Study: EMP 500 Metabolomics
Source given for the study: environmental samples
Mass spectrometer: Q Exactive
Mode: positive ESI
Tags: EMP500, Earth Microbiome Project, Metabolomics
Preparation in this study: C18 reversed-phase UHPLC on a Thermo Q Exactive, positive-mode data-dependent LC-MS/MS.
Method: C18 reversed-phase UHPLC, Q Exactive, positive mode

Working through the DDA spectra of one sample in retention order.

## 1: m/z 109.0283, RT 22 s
109.028 32 C6H5O2+ precursor
96.009 2
87.004 21
82.037 3
81.070 5
81.034 100 C5H5O+
79.054 3
67.055 3
56.965 13
53.039 10 C4H5+
What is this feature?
Composition C6H5O2+; not identified further.
Candidates, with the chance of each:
1,4-benzoquinone, O=C1C=CC(=O)C=C1 as [M+H]+: 27%
5-Hydroxymethyl-2-furancarboxaldehyde, O=Cc1ccc(CO)o1 as [M+H-H2O]+: 10%
1,2-Benzoquinone, O=C1C=CC=CC1=O as [M+H]+: 6%
not listed: 57%

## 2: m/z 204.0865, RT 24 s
204.086 34 C8H14NO5+ precursor
168.065 12 C8H10NO3+
126.055 21 C6H8NO2+
114.055 29 C5H8NO2+
97.028 23 C5H5O2+
96.044 21 C5H6NO+
86.096 19
85.028 13 C4H5O2+
84.044 12 C4H6NO+
60.045 100 C2H6NO+
Which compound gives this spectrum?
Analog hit: Kanosamine | NC(C(O)C=O)C(O)C(O)CO | [M+H-H2O]+ | delta +42.0106 | +C2H2O. That gives C8H14NO5+. The formula is firmer than the structure.

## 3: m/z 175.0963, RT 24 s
139.075 43 C8H11O2+
129.091 13 C7H13O2+
115.075 28 C6H11O2+
111.080 34 C7H11O+
97.065 40 C6H9O+
93.070 14 C7H9+
87.044 100 C4H7O2+
71.049 18 C4H7O+
70.065 19
69.070 13 C5H9+
What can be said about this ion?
Best formula C8H14O4 as [M+H]+; not identified further.

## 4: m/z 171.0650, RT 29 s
153.091 20
143.107 31
139.039 100 C7H7O3+
125.096 22
125.060 64 C7H9O2+
111.044 68 C6H7O2+
97.065 25 C6H9O+
95.049 28 C6H7O+
81.070 28 C6H9+
81.034 23 C5H5O+
Identity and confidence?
Likely formula C8H10O4 ([M+H]+, ion C8H11O4+).

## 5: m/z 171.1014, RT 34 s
153.091 78 C9H13O2+
148.977 37
139.039 75
125.060 83 C7H9O2+
111.080 75 C7H11O+
111.044 58 C6H7O2+
109.065 40 C7H9O+
95.049 100 C6H7O+
83.049 32 C5H7O+
81.070 49 C6H9+
What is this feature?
Composition C9H15O3+; not identified further.

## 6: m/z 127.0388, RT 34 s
127.039 13 C6H7O3+ precursor
110.032 4
109.028 100 C6H5O2+
85.028 17 C4H5O2+
84.960 6
83.049 10 C5H7O+
81.070 11
81.034 38 C5H5O+
79.054 3
69.034 4 C4H5O+
Annotation?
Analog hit: 3,4-dihydroxyphenylglycol | OCC(O)c1ccc(O)c(O)c1 | [M+H-H2O]+ | delta -26.0157 | -C2H2. That gives C6H7O3+. The link is tentative.

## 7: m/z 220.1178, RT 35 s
203.091 19 C9H15O5+
185.081 100 C9H13O4+
167.070 29 C9H11O3+
149.060 27 C9H9O2+
143.070 37 C7H11O3+
139.075 18 C8H11O2+
125.060 18 C7H9O2+
121.065 26 C8H9O+
90.055 21 C3H8NO2+
87.044 29 C4H7O2+
What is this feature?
Likely formula C9H17NO5 ([M+H]+, ion C9H18NO5+).
Candidates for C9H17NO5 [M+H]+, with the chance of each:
pantothenic acid, CC(C)(CO)C(O)C(=O)NCCC(=O)O: 28%
not listed: 72%

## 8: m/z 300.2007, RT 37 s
283.175 40 C12H27O7+
273.064 2
199.029 4
181.050 6
177.112 17
167.071 5
133.086 53 C6H13O3+
89.060 100 C4H9O2+
87.044 7 C4H7O2+
70.066 5
What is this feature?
C12H26O7, seen as [M+NH4]+; assigned to Hexaethylene glycol, OCCOCCOCCOCCOCCOCCO. Likely class: Organooxygen compounds.
Candidates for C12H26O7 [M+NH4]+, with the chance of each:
Hexaethylene glycol, OCCOCCOCCOCCOCCOCCO: 93%
not listed: 7%

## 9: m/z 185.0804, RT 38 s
149.060 54 C9H9O2+
139.075 49 C8H11O2+
125.060 64 C7H9O2+
121.065 100 C8H9O+
109.065 45 C7H9O+
97.065 43 C6H9O+
93.070 45 C7H9+
85.028 80 C4H5O2+
84.960 42
79.054 40 C6H7+
What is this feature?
Composition C9H13O4+; not identified further.

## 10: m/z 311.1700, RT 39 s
283.175 6 C12H27O7+
239.148 9 C10H23O6+
180.088 5
177.113 6 C8H17O4+
133.086 43 C6H13O3+
90.063 2
89.060 100 C4H9O2+
87.044 4 C4H7O2+
73.029 80 C3H5O2+
70.065 3
Identity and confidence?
Likely formula C13H26O8 ([M+H]+, ion C13H27O8+). Likely class: Carboxylic acids and derivatives.
Candidates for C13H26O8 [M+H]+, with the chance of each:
O=COCCOCCOCCOCCOCCOCCO: 58%
O=C(O)CCOCCOCCOCCOCCOCCO: 3%
not listed: 39%

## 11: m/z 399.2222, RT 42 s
184.073 16 C9H12O4+•
177.112 9 C8H17O4+
167.070 4
147.066 4
133.086 53 C6H13O3+
129.055 3
89.060 100 C4H9O2+
87.044 3
73.029 100 C3H5O2+
71.086 3
What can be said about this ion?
Likely formula C17H34O10 ([M+H]+, ion C17H35O10+).
Candidates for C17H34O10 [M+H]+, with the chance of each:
O=COCCOCCOCCOCCOCCOCCOCCOCCO (in silico): 17%
O=C(O)CCOCCOCCOCCOCCOCCOCCOCCO: 15%
not listed: 68%

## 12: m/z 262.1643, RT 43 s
227.092 42
199.096 71 C10H15O4+
191.107 25 C12H15O2+
181.086 61 C10H13O3+
181.050 26
163.076 25 C10H11O2+
139.075 29 C8H11O2+
127.075 60 C7H11O2+
99.044 28 C5H7O2+
87.044 100 C4H7O2+
What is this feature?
Tentative composition C12H24NO5+.
